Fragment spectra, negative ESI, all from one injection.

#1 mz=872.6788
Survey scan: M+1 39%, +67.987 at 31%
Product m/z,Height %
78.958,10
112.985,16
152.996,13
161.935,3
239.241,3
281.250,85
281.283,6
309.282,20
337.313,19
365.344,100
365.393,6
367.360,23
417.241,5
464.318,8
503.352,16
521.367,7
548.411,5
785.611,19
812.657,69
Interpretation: C49H95NO9P-; most likely C48H94NO7P as [M+HCOO]-. No structure assigned. RT = 14.3 min Collision energy 25.
Fragment ions: 812.657 C47H91NO7P- loss of C2H4O2 | 785.611 C45H86O8P- loss of C4H9NO | 548.411 C29H59NO6P- | 503.352 C27H52O6P- | 464.318 C30H42NO3- | 367.360 C24H47O2- | 365.344 C24H45O2- | 337.313 C22H41O2- | 281.250 C18H33O2- | 152.996 C3H6O5P- | 78.958 O3P-

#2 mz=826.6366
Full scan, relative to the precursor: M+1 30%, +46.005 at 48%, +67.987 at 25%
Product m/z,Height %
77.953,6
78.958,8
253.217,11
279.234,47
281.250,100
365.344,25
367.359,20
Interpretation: Ion formula C47H89NO8P-; adduct and structure open. Class: Glycerophospholipids. RT = 14.3 min Collision energy 25.
Fragment ions: 367.359 C24H47O2- | 365.344 C24H45O2- | 281.250 C18H33O2- | 279.234 C18H31O2- | 253.217 C16H29O2- | 78.958 O3P-

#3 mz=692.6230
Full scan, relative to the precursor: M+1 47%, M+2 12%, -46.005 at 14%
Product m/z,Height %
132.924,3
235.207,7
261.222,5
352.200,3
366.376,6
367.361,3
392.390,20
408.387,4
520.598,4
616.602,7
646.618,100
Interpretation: Ion formula C43H82NO5-; adduct and structure open. RT = 14.3 min Collision energy 25.
Fragment ions: 646.618 C42H80NO3- loss of CH2O2 | 392.390 C26H50NO- | 235.207 C16H27O-

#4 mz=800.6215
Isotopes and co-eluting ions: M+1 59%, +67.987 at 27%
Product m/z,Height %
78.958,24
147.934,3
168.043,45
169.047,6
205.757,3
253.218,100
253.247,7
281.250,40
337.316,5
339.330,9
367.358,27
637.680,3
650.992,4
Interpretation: C45H87NO8P-; most likely C45H88NO8P as [M-H]-. No structure assigned. Class: Glycerophospholipids. RT = 14.3 min Collision energy 25.
Fragment ions: 281.250 C18H33O2- | 253.218 C16H29O2- | 168.043 C4H11NO4P-

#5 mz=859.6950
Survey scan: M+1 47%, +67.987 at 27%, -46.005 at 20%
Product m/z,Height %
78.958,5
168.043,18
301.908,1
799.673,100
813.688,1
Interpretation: Lipid: SM 42:1;O2 (C47H95N2O6P, [M+HCOO]-). RT = 14.3 min Collision energy 25.
Fragment ions: 799.673 C46H92N2O6P- loss of C2H4O2 | 168.043 C4H11NO4P-

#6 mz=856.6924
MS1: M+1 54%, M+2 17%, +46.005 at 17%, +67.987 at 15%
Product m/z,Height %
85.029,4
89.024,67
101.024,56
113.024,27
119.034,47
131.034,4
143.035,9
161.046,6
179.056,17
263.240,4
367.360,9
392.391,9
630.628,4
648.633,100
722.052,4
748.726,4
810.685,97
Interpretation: Ion formula C49H94NO10-; adduct and structure open. RT = 14.3 min Collision energy 25.
Fragment ions: 810.685 C48H92NO8- loss of CH2O2 | 648.633 C42H82NO3- | 392.391 C26H50NO- | 367.360 C24H47O2- | 179.056 C6H11O6- | 161.046 C6H9O5- | 143.035 C6H7O4- | 85.029 C4H5O2-

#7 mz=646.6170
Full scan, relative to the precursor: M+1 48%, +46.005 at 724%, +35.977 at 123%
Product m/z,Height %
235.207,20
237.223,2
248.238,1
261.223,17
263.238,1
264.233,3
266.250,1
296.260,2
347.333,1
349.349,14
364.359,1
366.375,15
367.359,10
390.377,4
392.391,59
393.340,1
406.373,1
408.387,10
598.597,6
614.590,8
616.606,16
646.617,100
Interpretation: Ion formula C42H80NO3-; adduct and structure open. RT = 14.3 min Collision energy 25.
Fragment ions: 646.617 precursor | 616.606 C41H78NO2- loss of CH2O | 614.590 C41H76NO2- loss of CH4O | 598.597 C41H76NO- loss of CH4O2 | 408.387 C26H50NO2- | 392.391 C26H50NO- | 367.359 C24H47O2- | 366.375 C24H48NO- | 349.349 C24H45O- | 264.233 C17H30NO- | 261.223 C18H29O- | 235.207 C16H27O-

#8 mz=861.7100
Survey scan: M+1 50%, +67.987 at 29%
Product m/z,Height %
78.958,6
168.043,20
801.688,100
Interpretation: [M+HCOO]- of SM 42:0;O2, C47H97N2O6P. RT = 14.3 min Collision energy 25.
Fragment ions: 801.688 C46H94N2O6P- loss of C2H4O2 | 168.043 C4H11NO4P-

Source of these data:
Organism or sample type: Homo sapiens
Instrument: ABI Sciex 6600 TripleTOF
Strain: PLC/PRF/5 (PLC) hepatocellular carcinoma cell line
Material: Cultured cells
Genotype: wild type
This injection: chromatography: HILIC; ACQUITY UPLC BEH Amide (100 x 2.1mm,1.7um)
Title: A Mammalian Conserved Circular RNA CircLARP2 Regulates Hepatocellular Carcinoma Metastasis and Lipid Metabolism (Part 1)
